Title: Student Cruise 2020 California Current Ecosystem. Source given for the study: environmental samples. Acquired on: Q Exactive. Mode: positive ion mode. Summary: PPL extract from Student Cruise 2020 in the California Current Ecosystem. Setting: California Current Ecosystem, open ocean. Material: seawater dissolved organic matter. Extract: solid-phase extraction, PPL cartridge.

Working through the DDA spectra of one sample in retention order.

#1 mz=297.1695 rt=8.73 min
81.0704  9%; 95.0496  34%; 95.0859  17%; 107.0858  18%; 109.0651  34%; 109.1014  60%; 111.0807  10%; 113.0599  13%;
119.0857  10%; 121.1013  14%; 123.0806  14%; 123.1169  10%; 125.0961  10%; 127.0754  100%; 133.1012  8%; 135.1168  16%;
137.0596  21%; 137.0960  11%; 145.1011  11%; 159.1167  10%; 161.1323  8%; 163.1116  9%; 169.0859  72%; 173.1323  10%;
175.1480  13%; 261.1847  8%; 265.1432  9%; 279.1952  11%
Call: The ion is C16H25O5+.
Peak assignments: 81.0704 C6H9+; 95.0496 C6H7O+; 95.0859 C7H11+; 107.0858 C8H11+; 109.0651 C7H9O+; 109.1014 C8H13+; 111.0807 C7H11O+; 113.0599 C6H9O2+; 119.0857 C9H11+; 123.1169 C9H15+; 125.0961 C8H13O+; 127.0754 C7H11O2+; 135.1168 C10H15+; 137.0596 C8H9O2+; 145.1011 C11H13+; 159.1167 C12H15+; 161.1323 C12H17+; 163.1116 C11H15O+; 169.0859 C9H13O3+; 173.1323 C13H17+; 175.1480 C13H19+; 265.1432 C15H21O4+

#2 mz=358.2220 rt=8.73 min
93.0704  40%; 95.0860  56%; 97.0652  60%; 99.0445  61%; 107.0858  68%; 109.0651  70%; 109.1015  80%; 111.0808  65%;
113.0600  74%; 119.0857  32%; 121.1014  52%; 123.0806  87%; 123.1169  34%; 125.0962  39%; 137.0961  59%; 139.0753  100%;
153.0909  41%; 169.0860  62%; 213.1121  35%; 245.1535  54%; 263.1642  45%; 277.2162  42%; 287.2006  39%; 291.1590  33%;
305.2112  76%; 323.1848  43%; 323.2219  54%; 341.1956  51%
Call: The ion is C18H32NO6+.
Peak assignments: 93.0704 C7H9+; 95.0860 C7H11+; 97.0652 C6H9O+; 99.0445 C5H7O2+; 107.0858 C8H11+; 109.0651 C7H9O+; 109.1015 C8H13+; 111.0808 C7H11O+; 113.0600 C6H9O2+; 119.0857 C9H11+; 123.1169 C9H15+; 125.0962 C8H13O+; 139.0753 C8H11O2+; 153.0909 C9H13O2+; 169.0860 C9H13O3+; 213.1121 C11H17O4+; 245.1535 C16H21O2+; 263.1642 C16H23O3+; 291.1590 C17H23O4+; 323.1848 C18H27O5+; 341.1956 C18H29O6+

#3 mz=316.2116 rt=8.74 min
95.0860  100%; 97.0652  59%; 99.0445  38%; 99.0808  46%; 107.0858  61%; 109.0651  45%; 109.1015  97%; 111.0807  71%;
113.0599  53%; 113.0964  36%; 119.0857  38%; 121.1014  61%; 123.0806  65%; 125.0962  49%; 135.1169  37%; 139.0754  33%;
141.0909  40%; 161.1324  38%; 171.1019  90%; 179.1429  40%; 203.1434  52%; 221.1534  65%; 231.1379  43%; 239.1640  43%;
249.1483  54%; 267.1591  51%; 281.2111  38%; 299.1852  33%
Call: The ion is C16H30NO5+.
Peak assignments: 95.0860 C7H11+; 97.0652 C6H9O+; 99.0445 C5H7O2+; 99.0808 C6H11O+; 107.0858 C8H11+; 109.0651 C7H9O+; 109.1015 C8H13+; 111.0807 C7H11O+; 113.0599 C6H9O2+; 113.0964 C7H13O+; 119.0857 C9H11+; 125.0962 C8H13O+; 135.1169 C10H15+; 139.0754 C8H11O2+; 141.0909 C8H13O2+; 161.1324 C12H17+; 171.1019 C9H15O3+; 179.1429 C12H19O+; 203.1434 C14H19O+; 221.1534 C14H21O2+; 231.1379 C15H19O2+; 239.1640 C14H23O3+; 249.1483 C15H21O3+; 267.1591 C15H23O4+; 299.1852 C16H27O5+

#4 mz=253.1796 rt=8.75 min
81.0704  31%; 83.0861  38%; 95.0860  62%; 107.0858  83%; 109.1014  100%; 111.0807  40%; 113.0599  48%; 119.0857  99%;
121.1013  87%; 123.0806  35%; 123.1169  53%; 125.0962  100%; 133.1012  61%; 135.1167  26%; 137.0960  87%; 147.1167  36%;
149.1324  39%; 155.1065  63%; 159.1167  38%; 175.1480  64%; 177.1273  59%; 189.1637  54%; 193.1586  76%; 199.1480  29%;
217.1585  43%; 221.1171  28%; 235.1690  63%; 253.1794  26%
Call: The ion is C15H25O3+.
Peak assignments: 81.0704 C6H9+; 83.0861 C6H11+; 95.0860 C7H11+; 107.0858 C8H11+; 109.1014 C8H13+; 111.0807 C7H11O+; 113.0599 C6H9O2+; 119.0857 C9H11+; 123.1169 C9H15+; 125.0962 C8H13O+; 135.1167 C10H15+; 147.1167 C11H15+; 149.1324 C11H17+; 155.1065 C9H15O2+; 159.1167 C12H15+; 175.1480 C13H19+; 177.1273 C12H17O+; 189.1637 C14H21+; 193.1586 C13H21O+; 199.1480 C15H19+; 217.1585 C15H21O+; 235.1690 C15H23O2+; 253.1794 precursor

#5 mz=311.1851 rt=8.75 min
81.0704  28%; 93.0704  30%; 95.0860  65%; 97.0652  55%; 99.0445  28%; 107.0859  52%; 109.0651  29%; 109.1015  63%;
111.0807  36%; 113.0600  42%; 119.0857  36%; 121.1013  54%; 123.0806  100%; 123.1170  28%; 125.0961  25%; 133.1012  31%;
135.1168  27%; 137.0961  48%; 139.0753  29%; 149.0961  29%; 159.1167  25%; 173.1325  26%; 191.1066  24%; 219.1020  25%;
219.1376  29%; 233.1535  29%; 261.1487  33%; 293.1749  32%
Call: The ion is C17H27O5+.
Peak assignments: 81.0704 C6H9+; 93.0704 C7H9+; 95.0860 C7H11+; 97.0652 C6H9O+; 99.0445 C5H7O2+; 107.0859 C8H11+; 109.0651 C7H9O+; 109.1015 C8H13+; 111.0807 C7H11O+; 113.0600 C6H9O2+; 119.0857 C9H11+; 123.1170 C9H15+; 125.0961 C8H13O+; 135.1168 C10H15+; 139.0753 C8H11O2+; 149.0961 C10H13O+; 159.1167 C12H15+; 173.1325 C13H17+; 191.1066 C12H15O2+; 219.1376 C14H19O2+; 233.1535 C15H21O2+; 261.1487 C16H21O3+; 293.1749 C17H25O4+
